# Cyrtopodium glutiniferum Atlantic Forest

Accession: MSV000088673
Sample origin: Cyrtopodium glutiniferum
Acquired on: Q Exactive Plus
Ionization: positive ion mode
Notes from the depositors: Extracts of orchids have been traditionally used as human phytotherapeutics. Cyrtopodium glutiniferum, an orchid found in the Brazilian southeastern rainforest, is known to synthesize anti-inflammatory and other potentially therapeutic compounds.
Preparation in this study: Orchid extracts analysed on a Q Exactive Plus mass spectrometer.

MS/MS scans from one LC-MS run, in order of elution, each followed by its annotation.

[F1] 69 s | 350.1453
69.0343 4
70.0660 20
85.0293 13 C4H5O2+
97.0290 4
111.0446 18 C6H7O2+
127.0392 4
136.0760 6
139.0394 70 C7H7O3+
140.0431 6
166.0864 4 C9H12NO2+
171.0657 100 C8H11O4+
172.0690 11
180.0872 4
187.1087 9
Annotation: Ion formula C14H24NO9+; adduct and structure open. Class: Organooxygen compounds.

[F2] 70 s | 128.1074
53.0032 5 C3HO+ (loss of C4H13N)
60.0453 30 C2H6NO+ (loss of C5H8)
69.0707 91 C5H9+ (loss of C2H5NO)
70.0741 9
72.0453 42 C3H6NO+ (loss of C4H8)
73.0486 2
82.0659 7 C5H8N+ (loss of C2H6O)
83.0498 2
83.0612 6
86.0972 100 C5H12N+ (loss of C2H2O)
87.1005 7
100.0765 6 C5H10NO+ (loss of C2H4)
110.0607 2
128.1076 84 precursor
Annotation: Ion formula C7H14NO+; adduct and structure open.

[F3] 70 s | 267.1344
85.0292 7 C4H5O2+
87.0448 15 C4H7O2+
89.0605 13 C4H9O2+
107.0498 100 C7H7O+
108.0529 12
116.0713 7 C5H10NO2+
133.0763 10 C8H9N2+
136.0621 15 C4H10NO4+
137.0600 10 C8H9O2+
161.0925 61 C6H13N2O3+
181.0974 20 C9H13N2O2+ (loss of C4H6O2)
249.1168 20
250.1088 18 C13H16NO4+ (loss of NH3)
267.1346 88 precursor
Annotation: Ion C13H19N2O4+, likely [M+H]+ of C13H18N2O4; structure open.

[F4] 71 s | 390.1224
85.0292 8 C4H5O2+
100.0223 21 C4H6NS+
107.0498 100 C7H7O+
127.0397 7 C6H7O3+
146.0275 40 C5H8NO2S+
149.0238 42 C8H5O3+
152.0573 12
188.0383 12 C7H10NO3S+
200.0383 10 C8H10NO3S+
248.0594 20 C9H14NO5S+
266.0701 85 C9H16NO6S+
267.0736 8
372.1123 15 C16H22NO7S+ (loss of H2O)
390.1233 13 precursor
Annotation: Ion C16H24NO8S+, likely [M+H]+ of C16H23NO8S; structure open.

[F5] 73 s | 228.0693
70.0661 10 C4H8N+
76.0225 4 C2H6NS+
81.0343 4 C5H5O+
84.0816 4 C5H10N+
107.0498 100 C7H7O+
108.0532 10
122.0276 32 C3H8NO2S+
122.0608 5 C7H8NO+
127.0395 6 C6H7O3+
140.0709 7 C7H10NO2+ (loss of C3H4OS)
142.0867 10 C7H12NO2+ (loss of C3H2OS)
151.0867 3
154.0865 3
210.1130 3
Annotation: Ion C10H14NO3S+, likely [M+H]+ of C10H13NO3S; structure open. Class: Carboxylic acids and derivatives.
Structure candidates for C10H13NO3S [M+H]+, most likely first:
- 2-[(2-hydroxyphenyl)methylamino]-3-sulfanylpropanoic acid, O=C(O)C(CS)NCc1ccccc1O, p=0.11
- not listed, p=0.89

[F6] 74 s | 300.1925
70.0660 92 C4H8N+
71.0693 5
72.0817 5 C4H10N+
84.0815 8 C5H10N+
86.0972 37 C5H12N+
121.0654 41
122.0687 6
129.1028 8 C6H13N2O+
187.1083 100 C8H15N2O3+
188.1120 10
211.1446 9 C11H19N2O2+ (loss of C3H7NO2)
282.1342 25
283.1347 8
300.1918 32 precursor
Annotation: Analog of diprotin A (CCC(C)C(N)C(=O)N1CCCC1C(=O)NC(C(=O)O)C(C)CC); mass difference -42.0470, -C3H6. That gives C14H25N3O4 ([M+H]+). The formula is firmer than the structure.

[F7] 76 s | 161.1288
60.0454 2
72.0452 100 C3H6NO+ (loss of C4H11NO)
72.0816 20 C4H10N+ (loss of C3H7NO2)
73.0486 4
85.0292 2
86.0243 2
98.0608 4 C5H8NO+ (loss of C2H9NO)
101.0716 4
116.0712 3
134.0969 13
135.1003 2
143.1183 8 C7H15N2O+ (loss of H2O)
144.0659 4
161.1288 13 precursor
Annotation: Ion formula C7H17N2O2+; adduct and structure open. Class: Organic carbonic acids and derivatives.

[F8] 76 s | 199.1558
70.0660 100 C4H8N+
71.0693 6
74.0973 9 C4H12N+
84.0452 3
100.0764 4
112.0876 41 C5H10N3+ (loss of C4H9NO)
113.0911 4
121.0653 4
126.0919 8 C7H12NO+ (loss of C2H7N3)
140.1074 4
154.0867 29
163.0870 3
182.0818 6
199.1568 6 precursor
Annotation: Ion formula C9H19N4O+; adduct and structure open.

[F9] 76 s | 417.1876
120.0814 10 C8H10N+
148.1125 100 C10H14N+
149.1161 13
175.1237 13 C11H15N2+
176.1076 19 C11H14NO+
315.1346 10 C17H19N2O4+
333.1453 10 C17H21N2O5+ (loss of CH8O4)
345.1455 11 C18H21N2O5+ (loss of H8O4)
363.1560 19 C18H23N2O6+ (loss of 3 H2O)
381.1667 34 C18H25N2O7+ (loss of 2 H2O)
382.1703 9
399.1774 27 C18H27N2O8+ (loss of H2O)
400.1805 10
417.1869 11 precursor
Annotation: C18H29N2O9+ fits the precursor and fragments; [M+H]+ of C18H28N2O9. Structure not assigned.

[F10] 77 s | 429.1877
70.0659 22 C4H8N+
86.0608 19 C4H8NO+
97.0292 21 C5H5O2+
121.0654 100 C8H9O+
130.0504 49 C5H8NO3+
138.0917 19 C8H12NO+
162.0553 20 C9H8NO2+
208.0607 28 C10H10NO4+
250.1075 29
323.1903 26
345.1458 22 C18H21N2O5+ (loss of CH8O4)
393.1665 52 C19H25N2O7+ (loss of 2 H2O)
411.1783 26 C19H27N2O8+ (loss of H2O)
429.1868 61 precursor
Annotation: Ion C19H29N2O9+, likely [M+H]+ of C19H28N2O9; structure open.

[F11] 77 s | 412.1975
84.0815 100 C5H10N+
85.0290 2
85.0848 6
107.0498 4 C7H7O+
109.0290 1
124.0762 2
142.0867 1
144.1024 15 C7H14NO2+
145.1060 1
270.1345 3
288.1448 9 C13H22NO6+
289.1484 1
394.1875 2
412.1979 48 precursor
Annotation: Tentative composition C20H30NO8+.

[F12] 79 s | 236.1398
70.0660 100 C4H8N+
71.0693 6
72.0816 10 C4H10N+
84.0816 7 C5H10N+
107.0498 41 C7H7O+
108.0451 6 C6H6NO+
108.0532 5
123.0558 5 C6H7N2O+
130.0869 19 C6H12NO2+
144.0812 4 C10H10N+ (loss of C2H8N2O2)
172.0763 10 C11H10NO+ (loss of CH8N2O)
190.0871 5 C11H12NO2+ (loss of CH6N2)
218.0819 9
219.1134 5 C12H15N2O2+ (loss of NH3)
Annotation: Ion formula C12H18N3O2+; adduct and structure open.

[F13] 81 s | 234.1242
70.0660 11 C4H8N+
83.0612 6 C4H7N2+
85.0768 4 C4H9N2+
97.0769 7 C5H9N2+
107.0499 5 C7H7O+
111.0446 4 C6H7O2+
150.0554 14 C8H8NO2+ (loss of C4H8N2)
173.0604 5 C11H9O2+ (loss of CH7N3)
176.0712 5 C10H10NO2+ (loss of C2H6N2)
201.0553 6
216.0870 4
216.1603 6
217.0981 9 C12H13N2O2+ (loss of NH3)
234.1246 100 precursor
Annotation: Tentative composition C12H16N3O2+.

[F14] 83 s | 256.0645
70.0660 47 C4H8N+
84.0814 5 C5H10N+
112.0876 20
124.0397 4 C6H6NO2+
124.0764 5 C7H10NO+
125.0605 13 C7H9O2+
153.0553 18 C8H9O3+
154.0869 6 C8H12NO2+
155.0168 7 C7H7O2S+
169.0325 100 C8H9O2S+ (loss of C3H5NO2)
170.0360 12
170.0583 6
238.1080 6
256.0623 16 precursor
Annotation: Ion C11H14NO4S+, likely [M+H]+ of C11H13NO4S; structure open.

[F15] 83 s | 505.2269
60.0454 52 C2H6NO+
86.0972 60 C5H12N+
87.0561 32 C3H7N2O+
115.0508 39 C4H7N2O2+
127.0507 41 C5H7N2O2+
157.0613 78 C6H9N2O3+
172.0724 26 C6H10N3O3+
175.0719 46 C6H11N2O4+
203.0668 76 C7H11N2O5+
260.0887 26 C9H14N3O6+
374.1318 45 C13H20N5O8+
470.1896 24 C19H28N5O9+ (loss of H2O + NH3)
488.2005 48 C19H30N5O10+ (loss of NH3)
505.2286 100 precursor
Annotation: Ion C19H33N6O10+, likely [M+H]+ of C19H32N6O10; structure open. Class: Polypeptides.

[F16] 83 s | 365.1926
70.0661 52 C4H8N+
81.0342 15 C5H5O+
84.0814 21 C5H10N+
86.0973 28 C5H12N+
107.0499 25 C7H7O+
110.0720 39
122.0607 56 C7H8NO+
203.0539 36
203.1392 16 C9H19N2O3+
204.1027 17 C12H14NO2+
281.1507 100 C14H21N2O4+ (loss of CH8O4)
282.1534 20
329.1720 46 C15H25N2O6+ (loss of 2 H2O)
347.1833 25 C15H27N2O7+ (loss of H2O)
Annotation: Ion C15H29N2O8+, likely [M+H]+ of C15H28N2O8; structure open. Class: Carboxylic acids and derivatives.

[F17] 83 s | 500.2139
70.0660 12
72.0816 10
137.0602 100 C8H9O2+
138.0636 11
169.1342 4
171.1498 3
179.0707 3
199.1450 2
273.1136 6 C16H17O4+
285.1139 2
286.1771 3
287.1796 3
303.1242 7 C17H19O5+
304.1280 2
Annotation: Ion C23H34NO11+, likely [M+NH4]+ of C23H30O11; structure open.
Structure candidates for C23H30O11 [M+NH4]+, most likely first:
- Hovetrichoside A, COc1cc(C(CO)C(OC2OC(CO)C(O)C(O)C2O)c2ccc(O)c(OC)c2)ccc1O, p=0.12
- COc1cc(C(CO)C(O)c2ccc(OC3OC(CO)C(O)C(O)C3O)c(OC)c2)ccc1O, p=0.11
- not listed, p=0.77

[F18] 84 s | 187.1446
60.0453 9 C2H6NO+
69.0344 6 C4H5O+
72.0453 12 C3H6NO+
72.0816 5 C4H10N+
81.0343 12 C5H5O+
85.0292 8 C4H5O2+
86.0972 87 C5H12N+
87.1004 6
111.0810 25 C7H11O+ (loss of C2H8N2O)
128.1076 88 C7H14NO+ (loss of C2H5NO)
129.1112 9
145.1340 100 C7H17N2O+ (loss of C2H2O)
146.1373 11
187.1446 25 precursor
Annotation: Ion C9H19N2O2+, likely [M+H]+ of C9H18N2O2; structure open. Class: Carboxylic acids and derivatives.
Structure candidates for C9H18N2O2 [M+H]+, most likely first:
- N-(5-acetamidopentyl)acetamide, CC(=O)NCCCCCNC(C)=O, p=0.30
- not listed, p=0.70

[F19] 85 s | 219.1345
60.0453 100 C2H6NO+
86.0972 66 C5H12N+
87.1004 4
90.0557 14 C3H8NO2+
107.0502 4
113.0352 32
124.0401 5
132.1025 69 C6H14NO2+ (loss of C3H5NO2)
133.1060 5
173.1291 35 C8H17N2O2+ (loss of CH2O2)
174.1317 5
184.0976 4 C9H14NO3+ (loss of H2O + NH3)
201.1238 8 C9H17N2O3+ (loss of H2O)
219.1346 17 precursor
Annotation: Neutral formula C9H18N2O4 ([M+H]+); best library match Serylleucine, SMILES CC(C)CC(NC(=O)C(N)CO)C(=O)O. Isomers are not excluded. (Carboxylic acids and derivatives)

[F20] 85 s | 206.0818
69.0343 4 C4H5O+
74.0608 4 C3H8NO+
80.0502 4 C5H6N+
81.0343 16 C5H5O+
86.0608 6 C4H8NO+
108.0450 15 C6H6NO+ (loss of C5H6O2)
116.0533 5
138.0554 4 C7H8NO2+ (loss of C4H4O)
146.0604 5 C9H8NO+ (loss of C2H4O2)
160.0755 5
162.0554 5 C9H8NO2+ (loss of C2H4O)
188.0713 9 C11H10NO2+ (loss of H2O)
188.0921 7
206.0820 100 precursor
Annotation: Tentative composition C11H12NO3+.

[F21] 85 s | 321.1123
56.0504 85 C3H6N+
70.0660 10 C4H8N+
98.0608 100 C5H8NO+
121.0654 32 C8H9O+
136.0430 9 C4H10NO2S+
142.0867 14 C7H12NO2+
144.0660 67 C6H10NO3+
160.0973 18 C7H14NO3+
174.0594 9 C7H12NO2S+
178.0535 10 C6H12NO3S+
184.0974 10 C9H14NO3+
275.1067 18 C11H19N2O4S+ (loss of CH2O2)
303.1011 16
321.1112 29 precursor
Annotation: Ion C12H21N2O6S+, likely [M+H]+ of C12H20N2O6S; structure open. Class: Carboxylic acids and derivatives.
Structure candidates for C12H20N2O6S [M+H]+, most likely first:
- CC(O)=NC(CCSCCC(N=C(C)O)C(=O)O)C(=O)O (in silico), p=0.14
- not listed, p=0.86

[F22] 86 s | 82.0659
53.0030 1
55.0552 6 C4H7+ (loss of HCN)
56.0504 1 C3H6N+ (loss of C2H2)
65.0395 2 C5H5+ (loss of NH3)
67.0425 15
68.0459 1
80.0503 3
82.0659 100 precursor
Annotation: Ion formula C5H8N+; adduct and structure open.
Structure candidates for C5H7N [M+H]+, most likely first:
- 2-Methyl-1H-pyrrole, Cc1ccc[nH]1, p=0.14
- 1-Methylpyrrole, Cn1cccc1, p=0.06
- not listed, p=0.80

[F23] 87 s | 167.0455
78.0347 2
84.9605 9
94.0294 6 C5H4NO+ (loss of C2H3NO2)
102.9710 2
104.0138 4
108.0451 7 C6H6NO+ (loss of CHNO2)
112.0400 4
121.0404 2
122.0608 2
126.0555 8
140.0347 100 C6H6NO3+ (loss of HCN)
141.0381 11
150.0553 3
167.0457 58 precursor
Annotation: Ion C7H7N2O3+, likely [M+H]+ of C7H6N2O3; structure open. Class: Pyridines and derivatives.
Structure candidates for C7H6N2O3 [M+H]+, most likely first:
- 6-carbamoylpyridine-2-carboxylic acid, NC(=O)c1cccc(C(=O)O)n1, p=0.12
- 2-carbamoylpyridine-4-carboxylic acid, NC(=O)c1cc(C(=O)O)ccn1, p=0.08
- not listed, p=0.80

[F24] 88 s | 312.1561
70.0660 100 C4H8N+
71.0693 5
87.0448 3
100.0398 3
110.0720 3
116.0712 9 C5H10NO2+
134.0969 4 C9H12N+
151.0396 5 C8H7O3+
197.0926 12 C9H13N2O3+
198.0967 1
209.1057 1
213.1239 38 C10H17N2O3+ (loss of C4H5NO2)
214.1275 6
312.1537 4 precursor
Annotation: Ion C14H22N3O5+, likely [M+H]+ of C14H21N3O5; structure open. Class: Polypeptides.
Structure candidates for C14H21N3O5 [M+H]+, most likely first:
- CC(=O)NCC(=O)N1CCCC1C(=O)N1CCCC1C(=O)O (in silico), p=0.20
- not listed, p=0.80

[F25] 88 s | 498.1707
70.0662 5 C4H8N+
137.0604 3 C8H9O2+
208.0585 2
226.0695 5 C8H13NNaO5+
279.0958 1
298.0905 28
299.0939 3
323.1225 20 C13H20N2NaO6+
324.1266 4
351.1173 4 C14H20N2NaO7+
369.1279 32 C14H22N2NaO8+
370.1313 8
397.2079 3
498.1706 100 precursor
Annotation: [M+Na]+ of C19H29N3O11: (anNAM)-Ae, CC(=O)NC1C2OCC(O2)C(O)C1OC(C)C(=O)NC(C)C(=O)NC(CCC(=O)O)C(=O)O, or an isomer much like it. Class: Carboxylic acids and derivatives.
Structure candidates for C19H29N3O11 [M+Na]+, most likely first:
- (anNAM)-Ae, CC(=O)NC1C2OCC(O2)C(O)C1OC(C)C(=O)NC(C)C(=O)NC(CCC(=O)O)C(=O)O, p=0.43
- not listed, p=0.57

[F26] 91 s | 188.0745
70.0660 2
72.0817 3
81.0344 2
84.0817 3
99.0270 5 C5H7S+ (loss of C3H7NO2)
107.0739 3
111.0812 4
126.0918 2
139.0455 6
140.0534 13 C7H10NS+ (loss of CH4O2)
152.0531 6 C8H10NS+ (loss of 2 H2O)
170.0639 100 C8H12NOS+ (loss of H2O)
171.0673 15
188.0743 14 precursor
Annotation: Ion formula C8H14NO2S+; adduct and structure open. Class: Azoles.

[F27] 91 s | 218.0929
60.0454 3 C2H6NO+
81.0455 33 C4H5N2+
86.0972 3
96.0453 3 C5H6NO+
113.0352 24 C4H5N2O2+
120.0450 3 C7H6NO+ (loss of C4H6N2O)
132.1024 3
138.0554 44 C7H8NO2+ (loss of C4H4N2)
139.0592 4
150.0552 3 C8H8NO2+ (loss of C3H4N2)
158.0966 3
175.1236 5
200.0825 15 C11H10N3O+ (loss of H2O)
218.0932 100 precursor
Annotation: Ion C11H12N3O2+, likely [M+H]+ of C11H11N3O2; structure open.

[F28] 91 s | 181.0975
118.0657 17 C8H8N+ (loss of CH5NO2)
119.0498 8 C8H7O+ (loss of CH6N2O)
120.0813 45 C8H10N+ (loss of CH3NO2)
122.0606 11 C7H8NO+ (loss of C2H5NO)
135.0921 12 C8H11N2+ (loss of CH2O2)
136.0762 16 C8H10NO+ (loss of CH3NO)
137.0602 29 C8H9O2+ (loss of CH4N2)
146.0605 8 C9H8NO+ (loss of H2O + NH3)
151.0758 7
163.0870 37 C9H11N2O+ (loss of H2O)
164.0346 19
164.0710 14 C9H10NO2+ (loss of NH3)
164.0905 7
181.0978 100 precursor
Annotation: Ion formula C9H13N2O2+; adduct and structure open.

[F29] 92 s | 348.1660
69.0344 10 C4H5O+
84.0816 88
85.0293 36 C4H5O2+
97.0290 10 C5H5O2+
107.0498 9 C7H7O+
119.0494 7 C8H7O+
127.0396 11 C6H7O3+
144.1024 18
145.0499 7 C6H9O4+
151.0759 100 C9H11O2+
152.0798 10
169.0869 17 C9H13O3+
187.0605 9 C8H11O5+
331.1331 13
Annotation: Ion formula C15H26NO8+; adduct and structure open.

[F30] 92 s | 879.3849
84.0452 13 C4H6NO+
126.0556 30 C6H8NO2+
128.0712 64 C6H10NO2+
138.0554 100 C7H8NO2+
144.0660 17 C6H10NO3+
144.1024 33 C7H14NO2+
168.0661 32 C8H10NO3+
173.0926 18 C7H13N2O3+
186.0767 17 C8H12NO4+
191.1032 52 C7H15N2O4+
320.1462 21 C12H22N3O7+
329.1716 13 C15H25N2O6+
676.3058 28
879.3857 80 precursor
Annotation: Ion C36H59N6O19+, likely [M+H]+ of C36H58N6O19; structure open. Class: Carboxylic acids and derivatives.
Structure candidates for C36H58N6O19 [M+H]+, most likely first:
- CC(=O)NC1C(OC2C3COC(O3)C(NC(C)=O)C2OC(C)C(=O)NC(C(=O)NC(CCC(=O)NC(CCCC(N)C(=O)O)C(=O)O)C(=O)O)C(C)C)OC(CO)C(O)C1O (in silico), p=0.17
- not listed, p=0.83

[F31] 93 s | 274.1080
70.0660 30 C4H8N+
74.0609 62 C3H8NO+
86.0609 22 C4H8NO+
86.0972 35
107.0498 100 C7H7O+
121.0654 32 C8H9O+
150.0554 42 C8H8NO2+
155.0819 17
158.0607 23 C10H8NO+
168.0663 23 C8H10NO3+
229.0979 16
233.1506 40
256.0986 25 C15H14NO3+ (loss of H2O)
274.1074 76 precursor
Annotation: Ion formula C15H16NO4+; adduct and structure open.

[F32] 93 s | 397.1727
60.0565 7
70.0660 71 C4H8N+
72.0816 10 C4H10N+
84.0816 7 C5H10N+
95.0610 6 C5H7N2+
107.0498 38 C7H7O+
112.0874 13 C5H10N3+
116.0711 17 C5H10NO2+
130.0865 11 C6H12NO2+
137.0600 14 C8H9O2+
175.1196 45 C6H15N4O2+
292.1410 6 C12H22NO7+
380.1336 6
397.1761 100 precursor
Annotation: Ion C17H25N4O7+, likely [M+H]+ of C17H24N4O7; structure open. Class: Carboxylic acids and derivatives.
Structure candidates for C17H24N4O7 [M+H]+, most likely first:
- N=C(N)NCCCC(NC(=O)C(O)(CC(=O)O)Cc1ccc(O)cc1)C(=O)O (in silico), p=0.18
- not listed, p=0.82

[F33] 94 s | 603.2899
72.0817 18 C4H10N+
87.0561 6 C3H7N2O+
107.0498 13 C7H7O+
110.0719 100 C5H8N3+
111.0754 6
156.0771 6 C6H10N3O2+
234.1002 6 C10H12N5O2+
235.0827 6 C9H15O7+
269.1617 17
349.1223 5 C9H17N8O7+
480.2206 7
497.2483 67 C20H33N8O7+
498.2515 23
603.2813 24
Annotation: Ion C27H39N8O8+, likely [M+H]+ of C27H38N8O8; structure open. Class: Polypeptides.
